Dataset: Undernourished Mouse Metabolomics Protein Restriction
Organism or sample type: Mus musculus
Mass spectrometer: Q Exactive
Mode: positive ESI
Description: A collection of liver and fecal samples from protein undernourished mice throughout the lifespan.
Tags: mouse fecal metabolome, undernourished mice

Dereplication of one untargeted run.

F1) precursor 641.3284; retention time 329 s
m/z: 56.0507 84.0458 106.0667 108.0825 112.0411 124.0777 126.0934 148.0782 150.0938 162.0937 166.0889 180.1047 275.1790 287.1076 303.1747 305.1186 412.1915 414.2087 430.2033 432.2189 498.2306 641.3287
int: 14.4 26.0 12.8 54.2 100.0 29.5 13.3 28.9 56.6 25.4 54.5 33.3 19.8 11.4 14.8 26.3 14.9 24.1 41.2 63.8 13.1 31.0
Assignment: Unassigned.

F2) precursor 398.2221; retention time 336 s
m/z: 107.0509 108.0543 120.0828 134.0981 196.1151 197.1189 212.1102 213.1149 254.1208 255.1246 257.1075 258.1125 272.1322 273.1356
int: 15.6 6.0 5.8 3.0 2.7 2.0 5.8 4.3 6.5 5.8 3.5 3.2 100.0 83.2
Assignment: No confident match or formula.

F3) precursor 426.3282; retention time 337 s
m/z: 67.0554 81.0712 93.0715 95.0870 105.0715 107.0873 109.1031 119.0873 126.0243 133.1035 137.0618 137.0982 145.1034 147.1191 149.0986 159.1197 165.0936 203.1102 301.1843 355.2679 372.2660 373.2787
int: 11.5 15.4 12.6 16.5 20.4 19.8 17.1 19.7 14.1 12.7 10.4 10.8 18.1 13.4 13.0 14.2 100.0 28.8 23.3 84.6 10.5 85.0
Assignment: Unassigned.

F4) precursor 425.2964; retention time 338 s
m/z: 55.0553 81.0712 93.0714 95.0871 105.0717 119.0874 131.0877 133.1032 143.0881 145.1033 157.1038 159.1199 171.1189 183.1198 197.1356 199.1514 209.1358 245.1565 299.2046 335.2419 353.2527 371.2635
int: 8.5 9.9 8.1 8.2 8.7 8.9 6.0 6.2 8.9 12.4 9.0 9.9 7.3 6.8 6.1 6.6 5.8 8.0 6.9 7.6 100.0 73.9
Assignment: No confident match or formula.

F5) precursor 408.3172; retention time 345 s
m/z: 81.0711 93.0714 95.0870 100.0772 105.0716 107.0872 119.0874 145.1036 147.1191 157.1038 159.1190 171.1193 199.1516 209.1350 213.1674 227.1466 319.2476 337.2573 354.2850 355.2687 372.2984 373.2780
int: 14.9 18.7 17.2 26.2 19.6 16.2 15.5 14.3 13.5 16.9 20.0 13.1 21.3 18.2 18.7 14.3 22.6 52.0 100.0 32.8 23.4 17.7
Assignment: No confident match or formula.

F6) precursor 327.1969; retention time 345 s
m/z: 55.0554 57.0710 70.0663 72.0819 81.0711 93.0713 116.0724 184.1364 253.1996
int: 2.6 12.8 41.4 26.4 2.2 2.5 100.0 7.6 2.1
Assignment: No confident match or formula.

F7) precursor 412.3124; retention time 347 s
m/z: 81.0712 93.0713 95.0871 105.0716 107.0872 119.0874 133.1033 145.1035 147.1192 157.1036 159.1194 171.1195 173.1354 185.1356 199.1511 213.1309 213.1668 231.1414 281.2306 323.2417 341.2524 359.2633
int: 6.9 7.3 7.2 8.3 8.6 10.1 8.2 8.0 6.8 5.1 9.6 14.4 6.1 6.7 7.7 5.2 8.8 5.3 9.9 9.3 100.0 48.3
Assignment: Unknown.

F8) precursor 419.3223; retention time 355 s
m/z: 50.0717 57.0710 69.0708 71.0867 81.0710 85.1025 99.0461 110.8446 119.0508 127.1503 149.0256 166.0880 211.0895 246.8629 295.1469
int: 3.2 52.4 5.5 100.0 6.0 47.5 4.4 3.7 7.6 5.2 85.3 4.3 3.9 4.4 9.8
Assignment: Unassigned.

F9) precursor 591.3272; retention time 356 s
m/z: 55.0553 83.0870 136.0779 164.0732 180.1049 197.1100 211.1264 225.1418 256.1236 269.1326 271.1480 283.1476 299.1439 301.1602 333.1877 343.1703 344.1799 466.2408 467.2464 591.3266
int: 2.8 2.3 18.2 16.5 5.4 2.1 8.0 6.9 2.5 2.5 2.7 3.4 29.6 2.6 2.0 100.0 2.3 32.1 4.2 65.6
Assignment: Not annotated.

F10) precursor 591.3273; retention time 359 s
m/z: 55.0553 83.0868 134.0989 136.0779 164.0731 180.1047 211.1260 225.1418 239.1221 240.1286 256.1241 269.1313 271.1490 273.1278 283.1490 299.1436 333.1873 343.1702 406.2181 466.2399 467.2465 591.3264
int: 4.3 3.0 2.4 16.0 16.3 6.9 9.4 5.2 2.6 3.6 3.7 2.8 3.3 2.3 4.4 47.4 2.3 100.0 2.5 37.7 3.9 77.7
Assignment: No annotation.

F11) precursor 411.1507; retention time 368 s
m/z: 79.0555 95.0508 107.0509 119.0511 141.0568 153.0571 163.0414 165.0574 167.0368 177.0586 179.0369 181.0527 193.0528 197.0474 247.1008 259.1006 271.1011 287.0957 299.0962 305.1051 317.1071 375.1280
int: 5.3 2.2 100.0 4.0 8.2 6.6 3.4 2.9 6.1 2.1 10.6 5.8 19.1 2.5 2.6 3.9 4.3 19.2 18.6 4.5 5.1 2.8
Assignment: Unassigned.

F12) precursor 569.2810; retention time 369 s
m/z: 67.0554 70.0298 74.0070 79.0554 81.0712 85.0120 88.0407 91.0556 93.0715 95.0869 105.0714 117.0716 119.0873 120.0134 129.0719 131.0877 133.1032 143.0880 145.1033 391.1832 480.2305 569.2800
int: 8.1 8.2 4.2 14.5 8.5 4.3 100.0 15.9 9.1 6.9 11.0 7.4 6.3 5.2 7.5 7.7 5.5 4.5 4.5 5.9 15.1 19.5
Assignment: Unknown.

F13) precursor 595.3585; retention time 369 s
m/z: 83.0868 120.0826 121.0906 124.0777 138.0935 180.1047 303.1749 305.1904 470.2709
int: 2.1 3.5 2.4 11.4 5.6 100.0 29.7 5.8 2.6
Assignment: Unknown.

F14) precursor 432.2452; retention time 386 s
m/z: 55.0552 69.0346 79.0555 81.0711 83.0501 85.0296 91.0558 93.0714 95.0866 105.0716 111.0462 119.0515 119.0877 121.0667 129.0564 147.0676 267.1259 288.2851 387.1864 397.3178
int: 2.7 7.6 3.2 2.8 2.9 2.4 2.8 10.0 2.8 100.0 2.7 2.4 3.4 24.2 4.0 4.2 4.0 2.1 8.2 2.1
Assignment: Not annotated.

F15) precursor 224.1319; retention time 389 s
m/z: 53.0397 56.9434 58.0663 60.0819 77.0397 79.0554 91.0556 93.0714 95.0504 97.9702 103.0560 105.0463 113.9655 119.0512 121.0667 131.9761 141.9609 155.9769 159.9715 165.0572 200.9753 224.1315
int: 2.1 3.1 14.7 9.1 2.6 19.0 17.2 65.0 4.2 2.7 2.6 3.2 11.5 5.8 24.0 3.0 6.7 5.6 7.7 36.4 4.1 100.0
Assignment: Not annotated.

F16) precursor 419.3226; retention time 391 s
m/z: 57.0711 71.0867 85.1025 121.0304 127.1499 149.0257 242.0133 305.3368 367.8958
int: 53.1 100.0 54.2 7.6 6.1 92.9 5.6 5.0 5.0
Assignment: No confident match or formula.

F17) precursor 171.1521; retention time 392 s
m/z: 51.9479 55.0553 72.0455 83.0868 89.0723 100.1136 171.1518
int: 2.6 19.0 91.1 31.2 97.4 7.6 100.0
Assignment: Unassigned.

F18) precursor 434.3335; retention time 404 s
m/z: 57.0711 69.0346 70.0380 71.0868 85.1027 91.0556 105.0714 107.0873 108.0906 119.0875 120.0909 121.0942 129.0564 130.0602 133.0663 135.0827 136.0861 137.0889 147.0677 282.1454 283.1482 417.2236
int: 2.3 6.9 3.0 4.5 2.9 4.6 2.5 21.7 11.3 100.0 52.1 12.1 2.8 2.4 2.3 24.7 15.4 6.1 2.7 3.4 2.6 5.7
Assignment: Unknown.

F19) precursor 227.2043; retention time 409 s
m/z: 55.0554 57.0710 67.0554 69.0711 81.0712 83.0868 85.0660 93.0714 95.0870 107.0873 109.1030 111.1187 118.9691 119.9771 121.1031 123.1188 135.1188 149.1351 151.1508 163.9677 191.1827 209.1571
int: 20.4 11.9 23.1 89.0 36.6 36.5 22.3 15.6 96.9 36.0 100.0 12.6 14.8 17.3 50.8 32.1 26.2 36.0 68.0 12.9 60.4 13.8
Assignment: Unknown.

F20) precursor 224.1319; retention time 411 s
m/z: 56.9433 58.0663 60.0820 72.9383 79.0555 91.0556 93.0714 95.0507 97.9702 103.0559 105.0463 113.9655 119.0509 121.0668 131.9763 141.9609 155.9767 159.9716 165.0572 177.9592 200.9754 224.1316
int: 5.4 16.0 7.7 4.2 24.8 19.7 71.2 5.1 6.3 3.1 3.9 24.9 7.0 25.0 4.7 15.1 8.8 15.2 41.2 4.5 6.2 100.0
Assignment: No annotation.

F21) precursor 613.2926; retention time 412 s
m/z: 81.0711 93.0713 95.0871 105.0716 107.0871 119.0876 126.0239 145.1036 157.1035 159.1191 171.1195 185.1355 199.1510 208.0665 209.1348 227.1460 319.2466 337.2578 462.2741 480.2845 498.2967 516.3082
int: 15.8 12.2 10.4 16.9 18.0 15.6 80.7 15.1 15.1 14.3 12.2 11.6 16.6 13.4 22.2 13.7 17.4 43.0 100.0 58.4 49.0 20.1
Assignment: Unassigned.

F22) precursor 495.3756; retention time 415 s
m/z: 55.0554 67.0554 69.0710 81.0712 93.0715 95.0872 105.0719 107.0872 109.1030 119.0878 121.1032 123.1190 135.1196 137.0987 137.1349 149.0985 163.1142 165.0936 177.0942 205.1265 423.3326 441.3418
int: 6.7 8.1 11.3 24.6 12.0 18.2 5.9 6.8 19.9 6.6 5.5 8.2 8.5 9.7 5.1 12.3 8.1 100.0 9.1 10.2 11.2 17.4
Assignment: No confident match or formula.

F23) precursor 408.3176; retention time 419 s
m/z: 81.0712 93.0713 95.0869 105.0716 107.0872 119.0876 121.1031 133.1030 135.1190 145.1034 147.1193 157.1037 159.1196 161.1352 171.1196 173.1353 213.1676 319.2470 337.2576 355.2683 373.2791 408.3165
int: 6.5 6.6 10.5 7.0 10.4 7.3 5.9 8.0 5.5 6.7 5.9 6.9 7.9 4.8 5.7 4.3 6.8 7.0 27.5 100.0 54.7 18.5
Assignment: No annotation.

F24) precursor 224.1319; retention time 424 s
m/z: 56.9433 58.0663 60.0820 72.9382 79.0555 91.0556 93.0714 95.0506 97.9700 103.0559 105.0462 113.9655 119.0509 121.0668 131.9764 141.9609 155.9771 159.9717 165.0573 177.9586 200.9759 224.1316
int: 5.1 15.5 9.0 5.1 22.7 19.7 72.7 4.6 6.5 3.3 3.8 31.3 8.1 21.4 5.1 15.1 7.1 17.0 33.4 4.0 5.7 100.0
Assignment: No confident match or formula.

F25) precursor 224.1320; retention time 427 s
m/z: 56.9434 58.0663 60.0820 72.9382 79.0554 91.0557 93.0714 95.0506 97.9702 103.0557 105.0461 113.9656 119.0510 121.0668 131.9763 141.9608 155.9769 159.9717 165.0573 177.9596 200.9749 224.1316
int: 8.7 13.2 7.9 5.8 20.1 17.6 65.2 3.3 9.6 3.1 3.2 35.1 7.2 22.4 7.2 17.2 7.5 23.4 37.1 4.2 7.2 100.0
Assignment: Unknown.
